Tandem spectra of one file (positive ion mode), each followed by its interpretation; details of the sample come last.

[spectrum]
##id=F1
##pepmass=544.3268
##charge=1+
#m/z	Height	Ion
107.087	18	C8H11+
136.040	12	C7H6NO2+
145.102	19	C11H13+
147.116	20
154.050	17	C7H8NO3+
157.102	12	C12H13+
159.118	28	C12H15+
183.117	14	C14H15+
192.067	13	C10H10NO3+
199.148	29	C15H19+
213.165	29	C16H21+
218.082	25	C12H12NO3+
227.145	29	C16H19O+
236.093	57	C12H14NO4+
241.195	15	C18H25+
295.244	23	C22H31+
319.246	44	C24H31+
337.255	100	C24H33O+
338.260	25
355.264	13	C24H35O2+
490.296	100	C31H40NO4+ loss of 3 H2O
491.302	32
-> C31H46NO7+; most likely C31H45NO7 as [M+H]+. No structure assigned. Likely class: Steroids and steroid derivatives. Elutes at 4.6 min.
Candidates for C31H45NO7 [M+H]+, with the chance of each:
- CC(CCC(=O)Nc1ccc(O)c(C(=O)O)c1)C1CCC2C3C(O)CC4CC(O)CCC4(C)C3CC(O)C12C (in silico) 19%
- something else 81%

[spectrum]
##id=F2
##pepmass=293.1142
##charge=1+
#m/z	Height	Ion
148.038	3
174.053	5
184.071	3
203.089	4
214.087	5	C13H12NO2+ loss of CH5NO3
230.080	4
232.099	8	C13H14NO3+ loss of CH3NO2
258.077	100	C14H12NO4+ loss of H2O + NH3
259.081	15
274.072	3
275.102	40	C14H15N2O4+ loss of H2O
276.089	18	C14H14NO5+ loss of NH3
293.115	6	C14H17N2O5+ precursor
-> Composition C14H17N2O5+; not identified further. Elutes at 2.8 min.

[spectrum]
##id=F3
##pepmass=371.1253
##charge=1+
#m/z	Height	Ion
265.063	6	C15H9N2O3+
291.114	11	C18H15N2O2+ loss of CH4O4
307.109	6	C18H15N2O3+ loss of CH2O2 + H2O
335.104	100	C19H15N2O4+ loss of 2 H2O
336.107	17
337.109	3
353.114	57	C19H17N2O5+ loss of H2O
354.118	10
371.124	3	C19H19N2O6+ precursor
-> Composition C19H19N2O6+; not identified further. Elutes at 3.1 min.

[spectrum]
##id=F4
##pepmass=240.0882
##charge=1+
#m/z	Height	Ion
106.065	17	C7H8N+
107.036	3
107.074	4
134.061	26	C8H8NO+
135.032	68
136.038	6
153.043	44
154.048	4
162.056	100	C9H8NO2+ loss of C2H6O3
163.059	10
180.067	29	C9H10NO3+ loss of C2H4O2
-> C11H14NO5+; most likely C11H13NO5 as [M+H]+. No structure assigned. Likely class: Carboxylic acids and derivatives. Elutes at 3.0 min.

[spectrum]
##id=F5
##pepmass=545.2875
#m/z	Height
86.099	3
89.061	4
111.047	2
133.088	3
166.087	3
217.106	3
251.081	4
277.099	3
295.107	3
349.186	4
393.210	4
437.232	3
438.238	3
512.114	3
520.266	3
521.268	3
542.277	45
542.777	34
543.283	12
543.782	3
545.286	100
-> No annotation. Elutes at 3.7 min.

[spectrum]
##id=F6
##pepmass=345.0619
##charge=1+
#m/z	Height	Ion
137.024	3
256.039	3
257.044	2
272.034	2
273.041	8	C14H9O6+ loss of C3H4O2
274.045	4
284.030	2
301.035	5	C15H9O7+ loss of C2H4O
302.042	7
303.045	2
329.030	9	C16H9O8+ loss of CH4
330.038	100
331.042	13
332.044	3
345.061	51	C17H13O8+ precursor
-> C17H13O8+; most likely C17H12O8 as [M+H]+. No structure assigned. Likely class: Flavonoids. Elutes at 4.7 min.
Candidates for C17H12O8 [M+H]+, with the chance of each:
- 5,3',4'-Trihydroxy-3-methoxy-6,7-methylenedioxyflavone, COc1c(-c2ccc(O)c(O)c2)oc2cc3c(c(O)c2c1=O)OCO3 48%
- Wharangin, COc1c(-c2ccc(O)c(O)c2)oc2c3c(cc(O)c2c1=O)OCO3 6%
- something else 46%

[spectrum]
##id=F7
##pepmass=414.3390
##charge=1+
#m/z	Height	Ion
109.100	3
121.103	3
133.101	4
145.104	3
147.119	4	C11H15+
148.123	3
151.112	3
157.102	8	C12H13+
159.114	3
173.133	4	C13H17+
183.115	3
251.184	3
253.196	21	C19H25+
254.204	5
271.205	10	C19H27O+
272.211	3
396.332	11
397.332	4
414.337	100	C27H44NO2+ precursor
-> Tentative: Solasodine (C27H43NO2, [M+H]+), CC1CCC2(NC1)OC1CC3C4CC=C5CC(O)CCC5(C)C4CCC3(C)C1C2C, or a close isomer. Compound class: Lipids and lipid-like molecules > Steroids and steroid derivatives. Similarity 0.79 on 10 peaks. Elutes at 5.0 min.

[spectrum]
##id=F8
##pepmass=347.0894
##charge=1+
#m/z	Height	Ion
120.046	10	C7H6NO+
120.081	3
148.040	100	C8H6NO2+
149.043	6
166.051	58	C8H8NO3+
167.055	5
329.078	2
-> C16H15N2O7+; most likely C16H14N2O7 as [M+H]+. No structure assigned. Elutes at 3.3 min.

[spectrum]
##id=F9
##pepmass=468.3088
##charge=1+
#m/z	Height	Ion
83.062	1	C4H7N2+
95.061	3	C5H7N2+
109.104	3
110.072	40	C5H8N3+
111.075	3
112.087	2	C5H10N3+
125.097	1
155.109	1
156.078	34	C6H10N3O2+
157.081	3
277.219	2
295.229	1
341.042	1
404.294	1
405.296	1
422.303	29	C23H40N3O4+ loss of CH2O2
423.302	8
424.312	3
425.321	1
450.297	2
466.296	1
468.308	100	C24H42N3O6+ precursor
-> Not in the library, but it fragments like *NC(Cc1cnc[nH]1)C(=O)O with * = one 13:1 alkyl chain offset by +132.0423 = +C5H8O4. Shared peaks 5, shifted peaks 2. Formula C24H41N3O6, [M+H]+. Treat the relationship as a lead only. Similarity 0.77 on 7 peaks. Elutes at 4.0 min.

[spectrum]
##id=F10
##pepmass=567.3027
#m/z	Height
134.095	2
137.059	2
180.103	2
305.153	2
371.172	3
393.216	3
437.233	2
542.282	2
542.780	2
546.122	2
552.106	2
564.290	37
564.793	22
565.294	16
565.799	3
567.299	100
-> Not annotated. Elutes at 3.7 min.

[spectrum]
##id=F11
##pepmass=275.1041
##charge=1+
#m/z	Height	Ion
94.066	4
122.061	20	C7H8NO+
156.083	3
158.097	3
173.109	6	C11H13N2+
184.077	2
186.087	7
189.104	5	C11H13N2O+ loss of C3H2O3
201.067	8	C11H9N2O2+ loss of C3H6O2
201.104	22	C12H13N2O+ loss of C2H2O3
202.105	3
211.088	2
213.104	5	C13H13N2O+ loss of CH2O3
214.076	6
215.080	3
229.098	48	C13H13N2O2+ loss of CH2O2
230.102	6
257.094	100	C14H13N2O3+ loss of H2O
258.097	12
275.104	12	C14H15N2O4+ precursor
-> C14H15N2O4+; most likely C14H14N2O4 as [M+H]+. No structure assigned. Likely class: Pyridines and derivatives. Elutes at 4.2 min.

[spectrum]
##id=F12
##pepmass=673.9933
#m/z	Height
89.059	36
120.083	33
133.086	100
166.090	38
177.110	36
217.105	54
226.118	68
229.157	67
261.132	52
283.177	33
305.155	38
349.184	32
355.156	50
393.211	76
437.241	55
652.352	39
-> Unknown. Elutes at 3.9 min.

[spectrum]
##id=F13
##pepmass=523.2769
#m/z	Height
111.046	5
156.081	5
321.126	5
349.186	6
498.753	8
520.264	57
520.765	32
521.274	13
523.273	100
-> Unassigned. Elutes at 3.6 min.

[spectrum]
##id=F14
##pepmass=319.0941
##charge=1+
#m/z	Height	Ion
120.044	3
171.091	4
182.064	2
185.076	2
199.088	9	C12H11N2O+
211.089	5	C13H11N2O+
212.070	2
213.066	6	C12H9N2O2+
227.083	15	C13H11N2O2+ loss of C2H4O4
239.083	11	C14H11N2O2+ loss of CH4O4
241.063	5	C13H9N2O3+ loss of C2H6O3
255.078	32	C14H11N2O3+ loss of CH2O2 + H2O
256.082	4
273.089	3
283.073	100	C15H11N2O4+ loss of 2 H2O
284.077	11
301.083	52	C15H13N2O5+ loss of H2O
302.088	5
319.093	11	C15H15N2O6+ precursor
-> C15H15N2O6+; most likely C15H14N2O6 as [M+H]+. No structure assigned. Elutes at 3.4 min.

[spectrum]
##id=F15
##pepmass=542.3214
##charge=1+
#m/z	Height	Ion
70.066	5	C4H8N+
102.057	3
155.083	4
173.094	35	C7H13N2O3+
183.075	4
183.152	6	C10H19N2O+
201.088	32	C8H13N2O4+
229.156	100	C11H21N2O3+
230.157	13
342.244	5
-> C25H44N5O8+; most likely C25H43N5O8 as [M+H]+. No structure assigned. Likely class: Polypeptides. Elutes at 3.4 min.

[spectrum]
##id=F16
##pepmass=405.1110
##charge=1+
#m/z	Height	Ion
120.084	4
159.097	4
176.072	8	C10H10NO2+
325.102	11	C21H13N2O2+ loss of CH4O4
341.094	7	C21H13N2O3+ loss of CH2O2 + H2O
342.100	4
369.088	100	C22H13N2O4+ loss of 2 H2O
370.092	20
371.090	5
387.099	65	C22H15N2O5+ loss of H2O
388.102	12
405.106	6
-> C22H17N2O6+; most likely C22H16N2O6 as [M+H]+. No structure assigned. Elutes at 3.5 min.

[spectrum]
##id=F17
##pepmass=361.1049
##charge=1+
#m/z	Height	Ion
86.097	5
134.058	10
135.067	5	C5H11O4+
162.057	100	C9H8NO2+
163.058	11
180.067	76	C9H10NO3+
181.071	5
204.063	4
-> C17H17N2O7+; most likely C17H16N2O7 as [M+H]+. No structure assigned. Elutes at 3.4 min.

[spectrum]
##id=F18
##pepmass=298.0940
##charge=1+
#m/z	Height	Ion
120.046	10	C7H6NO+
148.040	100	C8H6NO2+
149.046	6
166.051	60	C8H8NO3+
167.056	5
180.061	3
194.047	3
-> C13H16NO7+; most likely C13H15NO7 as [M+H]+. No structure assigned. Elutes at 3.3 min.

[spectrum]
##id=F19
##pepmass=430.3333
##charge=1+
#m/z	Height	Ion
128.070	23	C6H10NO2+
161.132	9	C12H17+
180.065	11	C9H10NO3+
273.221	7	C19H29O+
430.332	100	C27H44NO3+ precursor
-> Composition C27H44NO3+; not identified further. Elutes at 4.2 min.

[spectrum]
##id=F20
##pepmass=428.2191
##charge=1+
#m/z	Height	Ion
124.077	4
138.092	5	C8H12NO+
182.083	4
227.118	2
255.114	22	C15H15N2O2+
256.117	5
273.125	100	C15H17N2O3+
274.128	20
291.135	7	C15H19N2O4+
-> Composition C23H30N3O5+; not identified further. Elutes at 3.1 min.

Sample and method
Organism or sample type: Homo sapiens
Instrument: impact
Study design: Fecal samples from patients with Crohn's disease or ulcerative colitis who underwent surgery (ileocolonic resection or colectomy) were profiled by untargeted LC-MS/MS. The design allows comparison of the two inflammatory bowel disease groups.
Clinical group: Crohn's disease
Material: feces
Treatment: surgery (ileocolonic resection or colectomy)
Data set: SEED Grants - IBD Fecal
Tags: GNPS, IBD, Fecal, Metabolomics
